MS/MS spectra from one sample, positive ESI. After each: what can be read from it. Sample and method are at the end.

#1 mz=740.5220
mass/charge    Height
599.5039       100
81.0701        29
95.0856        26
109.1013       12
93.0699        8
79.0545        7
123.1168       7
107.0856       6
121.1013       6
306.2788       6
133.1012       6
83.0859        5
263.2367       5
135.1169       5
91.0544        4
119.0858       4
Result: Fragments are those of a phosphatidylethanolamine. Mass fits PE 36:4, C41H74NO8P, as [M+H]+. tR 17.8 min.
Annotated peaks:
m/z 79.0545 C6H7+
m/z 81.0701 C6H9+
m/z 83.0859 C6H11+
m/z 91.0544 C7H7+
m/z 93.0699 C7H9+
m/z 95.0856 C7H11+
m/z 107.0856 C8H11+
m/z 109.1013 C8H13+
m/z 119.0858 C9H11+
m/z 121.1013 C9H13+
m/z 123.1168 C9H15+
m/z 133.1012 C10H13+
m/z 135.1169 C10H15+
m/z 263.2367 C18H31O+
m/z 306.2788 C20H36NO+
m/z 599.5039 C39H67O4+

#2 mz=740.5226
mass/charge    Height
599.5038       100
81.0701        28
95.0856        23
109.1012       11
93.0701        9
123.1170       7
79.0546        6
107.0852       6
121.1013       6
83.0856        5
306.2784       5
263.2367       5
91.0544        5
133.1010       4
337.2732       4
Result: PE 36:4, C41H74NO8P, [M+H]+; phosphatidylethanolamine by its class-specific fragments. tR 17.7 min.
Annotated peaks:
m/z 79.0546 C6H7+
m/z 81.0701 C6H9+
m/z 83.0856 C6H11+
m/z 91.0544 C7H7+
m/z 93.0701 C7H9+
m/z 95.0856 C7H11+
m/z 107.0852 C8H11+
m/z 109.1012 C8H13+
m/z 121.1013 C9H13+
m/z 123.1170 C9H15+
m/z 133.1010 C10H13+
m/z 263.2367 C18H31O+
m/z 306.2784 C20H36NO+
m/z 337.2732 C21H37O3+
m/z 599.5038 C39H67O4+

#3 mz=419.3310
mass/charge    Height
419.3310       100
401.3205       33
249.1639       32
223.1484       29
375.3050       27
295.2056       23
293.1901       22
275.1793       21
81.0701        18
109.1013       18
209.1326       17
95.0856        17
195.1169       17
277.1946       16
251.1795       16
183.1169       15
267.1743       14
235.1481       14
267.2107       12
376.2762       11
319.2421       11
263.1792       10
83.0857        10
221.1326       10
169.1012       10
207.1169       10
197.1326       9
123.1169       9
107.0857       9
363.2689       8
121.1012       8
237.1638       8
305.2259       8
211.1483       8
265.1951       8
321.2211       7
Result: The ion is C30H43O+. Confidence 0.97. tR 17.7 min.
Annotated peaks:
m/z 81.0701 C6H9+
m/z 83.0857 C6H11+
m/z 95.0856 C7H11+
m/z 107.0857 C8H11+
m/z 109.1013 C8H13+
m/z 121.1012 C9H13+
m/z 123.1169 C9H15+
m/z 169.1012 C13H13+
m/z 183.1169 C14H15+
m/z 195.1169 C15H15+
m/z 197.1326 C15H17+
m/z 207.1169 C16H15+
m/z 209.1326 C16H17+
m/z 211.1483 C16H19+
m/z 221.1326 C17H17+
m/z 223.1484 C17H19+
m/z 235.1481 C18H19+
m/z 237.1638 C18H21+
m/z 249.1639 C19H21+
m/z 251.1795 C19H23+
m/z 263.1792 C20H23+
m/z 265.1951 C20H25+
m/z 267.1743 C19H23O+
m/z 267.2107 C20H27+
m/z 275.1793 C21H23+
m/z 277.1946 C21H25+
m/z 293.1901 C21H25O+
m/z 295.2056 C21H27O+
m/z 305.2259 C23H29+
m/z 319.2421 C24H31+
m/z 321.2211 C23H29O+
m/z 363.2689 C26H35O+
m/z 375.3050 C28H39+
m/z 376.2762 C27H36O+•
m/z 401.3205 C30H41+
m/z 419.3310 C30H43O+ (precursor)

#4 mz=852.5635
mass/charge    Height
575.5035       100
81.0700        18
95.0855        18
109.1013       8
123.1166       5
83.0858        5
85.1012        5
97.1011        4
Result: Lipid: PI 34:2 (C43H79O13P, [M+NH4]+). Sum composition; the individual chains are not resolved. tR 17.7 min.
Annotated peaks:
m/z 81.0700 C6H9+
m/z 83.0858 C6H11+
m/z 85.1012 C6H13+
m/z 95.0855 C7H11+
m/z 97.1011 C7H13+
m/z 109.1013 C8H13+
m/z 123.1166 C9H15+
m/z 575.5035 C37H67O4+

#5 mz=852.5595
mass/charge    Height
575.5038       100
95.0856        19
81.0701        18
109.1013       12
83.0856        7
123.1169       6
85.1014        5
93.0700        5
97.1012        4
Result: Level 3: PI 34:2 | C43H79O13P | [M+NH4]+. tR 17.7 min.
Annotated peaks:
m/z 81.0701 C6H9+
m/z 83.0856 C6H11+
m/z 85.1014 C6H13+
m/z 93.0700 C7H9+
m/z 95.0856 C7H11+
m/z 97.1012 C7H13+
m/z 109.1013 C8H13+
m/z 123.1169 C9H15+
m/z 575.5038 C37H67O4+

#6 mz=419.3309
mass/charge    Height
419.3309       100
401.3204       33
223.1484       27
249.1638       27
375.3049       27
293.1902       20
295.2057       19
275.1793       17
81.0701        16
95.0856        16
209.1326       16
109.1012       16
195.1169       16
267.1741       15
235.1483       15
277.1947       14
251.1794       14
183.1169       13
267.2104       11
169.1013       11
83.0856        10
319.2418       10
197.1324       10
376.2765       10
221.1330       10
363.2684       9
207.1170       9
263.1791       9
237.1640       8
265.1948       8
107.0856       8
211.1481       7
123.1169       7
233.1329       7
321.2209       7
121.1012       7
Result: The ion is C30H43O+. Confidence 0.97. tR 17.8 min.
Annotated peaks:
m/z 81.0701 C6H9+
m/z 83.0856 C6H11+
m/z 95.0856 C7H11+
m/z 107.0856 C8H11+
m/z 109.1012 C8H13+
m/z 121.1012 C9H13+
m/z 123.1169 C9H15+
m/z 169.1013 C13H13+
m/z 183.1169 C14H15+
m/z 195.1169 C15H15+
m/z 197.1324 C15H17+
m/z 207.1170 C16H15+
m/z 209.1326 C16H17+
m/z 211.1481 C16H19+
m/z 221.1330 C17H17+
m/z 223.1484 C17H19+
m/z 233.1329 C18H17+
m/z 235.1483 C18H19+
m/z 237.1640 C18H21+
m/z 249.1638 C19H21+
m/z 251.1794 C19H23+
m/z 263.1791 C20H23+
m/z 265.1948 C20H25+
m/z 267.1741 C19H23O+
m/z 267.2104 C20H27+
m/z 275.1793 C21H23+
m/z 277.1947 C21H25+
m/z 293.1902 C21H25O+
m/z 295.2057 C21H27O+
m/z 319.2418 C24H31+
m/z 321.2209 C23H29O+
m/z 363.2684 C26H35O+
m/z 375.3049 C28H39+
m/z 376.2765 C27H36O+•
m/z 401.3204 C30H41+
m/z 419.3309 C30H43O+ (precursor)

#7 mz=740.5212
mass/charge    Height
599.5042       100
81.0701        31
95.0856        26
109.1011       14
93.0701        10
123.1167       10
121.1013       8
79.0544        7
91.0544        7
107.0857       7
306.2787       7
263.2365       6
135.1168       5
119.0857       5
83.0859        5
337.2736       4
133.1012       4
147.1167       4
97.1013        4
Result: Level 3: PE 36:4 | C41H74NO8P | [M+H]+. tR 17.7 min.
Annotated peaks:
m/z 79.0544 C6H7+
m/z 81.0701 C6H9+
m/z 83.0859 C6H11+
m/z 91.0544 C7H7+
m/z 93.0701 C7H9+
m/z 95.0856 C7H11+
m/z 97.1013 C7H13+
m/z 107.0857 C8H11+
m/z 109.1011 C8H13+
m/z 119.0857 C9H11+
m/z 121.1013 C9H13+
m/z 123.1167 C9H15+
m/z 133.1012 C10H13+
m/z 135.1168 C10H15+
m/z 147.1167 C11H15+
m/z 263.2365 C18H31O+
m/z 306.2787 C20H36NO+
m/z 337.2736 C21H37O3+
m/z 599.5042 C39H67O4+

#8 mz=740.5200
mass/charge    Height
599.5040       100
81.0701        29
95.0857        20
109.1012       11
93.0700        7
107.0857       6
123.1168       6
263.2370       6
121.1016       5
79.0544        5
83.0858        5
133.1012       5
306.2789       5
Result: Lipid: PE 36:4 (C41H74NO8P, [M+H]+). Sum composition; the individual chains are not resolved. tR 17.7 min.
Annotated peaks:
m/z 79.0544 C6H7+
m/z 81.0701 C6H9+
m/z 83.0858 C6H11+
m/z 93.0700 C7H9+
m/z 95.0857 C7H11+
m/z 107.0857 C8H11+
m/z 109.1012 C8H13+
m/z 121.1016 C9H13+
m/z 123.1168 C9H15+
m/z 133.1012 C10H13+
m/z 263.2370 C18H31O+
m/z 306.2789 C20H36NO+
m/z 599.5040 C39H67O4+

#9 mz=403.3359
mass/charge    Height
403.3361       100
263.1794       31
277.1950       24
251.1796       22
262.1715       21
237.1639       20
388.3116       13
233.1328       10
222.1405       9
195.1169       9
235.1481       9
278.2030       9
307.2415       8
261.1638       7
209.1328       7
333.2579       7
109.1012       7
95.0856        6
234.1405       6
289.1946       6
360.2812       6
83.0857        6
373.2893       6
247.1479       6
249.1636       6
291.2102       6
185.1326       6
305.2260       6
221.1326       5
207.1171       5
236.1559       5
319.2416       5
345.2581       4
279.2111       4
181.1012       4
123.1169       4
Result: Level 4: C30H43+. tR 17.8 min.
Annotated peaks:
m/z 83.0857 C6H11+
m/z 95.0856 C7H11+
m/z 109.1012 C8H13+
m/z 123.1169 C9H15+
m/z 181.1012 C14H13+
m/z 185.1326 C14H17+
m/z 195.1169 C15H15+
m/z 207.1171 C16H15+
m/z 209.1328 C16H17+
m/z 221.1326 C17H17+
m/z 222.1405 C17H18+•
m/z 233.1328 C18H17+
m/z 234.1405 C18H18+•
m/z 235.1481 C18H19+
m/z 236.1559 C18H20+•
m/z 237.1639 C18H21+
m/z 247.1479 C19H19+
m/z 249.1636 C19H21+
m/z 251.1796 C19H23+
m/z 261.1638 C20H21+
m/z 262.1715 C20H22+•
m/z 263.1794 C20H23+
m/z 277.1950 C21H25+
m/z 278.2030 C21H26+•
m/z 279.2111 C21H27+
m/z 289.1946 C22H25+
m/z 291.2102 C22H27+
m/z 305.2260 C23H29+
m/z 307.2415 C23H31+
m/z 319.2416 C24H31+
m/z 333.2579 C25H33+
m/z 345.2581 C26H33+
m/z 360.2812 C27H36+•
m/z 373.2893 C28H37+
m/z 388.3116 C29H40+•
m/z 403.3361 C30H43+ (precursor)

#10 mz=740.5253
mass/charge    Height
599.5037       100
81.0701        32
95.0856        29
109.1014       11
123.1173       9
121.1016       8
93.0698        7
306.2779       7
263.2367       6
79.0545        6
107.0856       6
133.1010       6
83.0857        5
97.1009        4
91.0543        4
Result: [M+H]+ of PE 36:4, C41H74NO8P (rule-based lipid annotation). Only the total of carbons and double bonds is known. tR 17.7 min.
Annotated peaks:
m/z 79.0545 C6H7+
m/z 81.0701 C6H9+
m/z 83.0857 C6H11+
m/z 91.0543 C7H7+
m/z 93.0698 C7H9+
m/z 95.0856 C7H11+
m/z 97.1009 C7H13+
m/z 107.0856 C8H11+
m/z 109.1014 C8H13+
m/z 121.1016 C9H13+
m/z 123.1173 C9H15+
m/z 133.1010 C10H13+
m/z 263.2367 C18H31O+
m/z 599.5037 C39H67O4+

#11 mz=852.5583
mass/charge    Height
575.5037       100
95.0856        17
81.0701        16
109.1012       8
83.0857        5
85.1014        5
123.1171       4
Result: PI 34:2, C43H79O13P, [M+NH4]+; phosphatidylinositol by its class-specific fragments. tR 17.7 min.
Annotated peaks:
m/z 81.0701 C6H9+
m/z 83.0857 C6H11+
m/z 85.1014 C6H13+
m/z 95.0856 C7H11+
m/z 109.1012 C8H13+
m/z 123.1171 C9H15+
m/z 575.5037 C37H67O4+

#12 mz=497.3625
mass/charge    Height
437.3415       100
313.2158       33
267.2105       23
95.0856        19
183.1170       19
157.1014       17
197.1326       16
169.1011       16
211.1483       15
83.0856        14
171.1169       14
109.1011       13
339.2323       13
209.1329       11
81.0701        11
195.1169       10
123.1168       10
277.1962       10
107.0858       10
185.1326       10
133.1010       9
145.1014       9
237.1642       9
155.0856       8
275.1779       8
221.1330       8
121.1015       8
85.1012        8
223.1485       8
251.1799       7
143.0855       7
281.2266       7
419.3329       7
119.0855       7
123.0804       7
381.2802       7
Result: The ion is C32H49O4+. Confidence 0.94. tR 17.8 min.
Annotated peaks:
m/z 81.0701 C6H9+
m/z 83.0856 C6H11+
m/z 85.1012 C6H13+
m/z 95.0856 C7H11+
m/z 107.0858 C8H11+
m/z 109.1011 C8H13+
m/z 119.0855 C9H11+
m/z 121.1015 C9H13+
m/z 123.0804 C8H11O+
m/z 123.1168 C9H15+
m/z 133.1010 C10H13+
m/z 143.0855 C11H11+
m/z 145.1014 C11H13+
m/z 155.0856 C12H11+
m/z 157.1014 C12H13+
m/z 169.1011 C13H13+
m/z 171.1169 C13H15+
m/z 183.1170 C14H15+
m/z 185.1326 C14H17+
m/z 195.1169 C15H15+
m/z 197.1326 C15H17+
m/z 209.1329 C16H17+
m/z 211.1483 C16H19+
m/z 221.1330 C17H17+
m/z 223.1485 C17H19+
m/z 237.1642 C18H21+
m/z 251.1799 C19H23+
m/z 267.2105 C20H27+
m/z 277.1962 C21H25+
m/z 281.2266 C21H29+
m/z 313.2158 C21H29O2+
m/z 339.2323 C23H31O2+
m/z 381.2802 C26H37O2+
m/z 419.3329 C30H43O+
m/z 437.3415 C30H45O2+

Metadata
Species: Fusarium culmorum
MS platform: Q-Exactive
Preparation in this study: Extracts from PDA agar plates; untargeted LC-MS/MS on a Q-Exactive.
This injection: medium: PDA agar; treatment: monoculture
Project: Fusarium - Serratia Interaction
MassIVE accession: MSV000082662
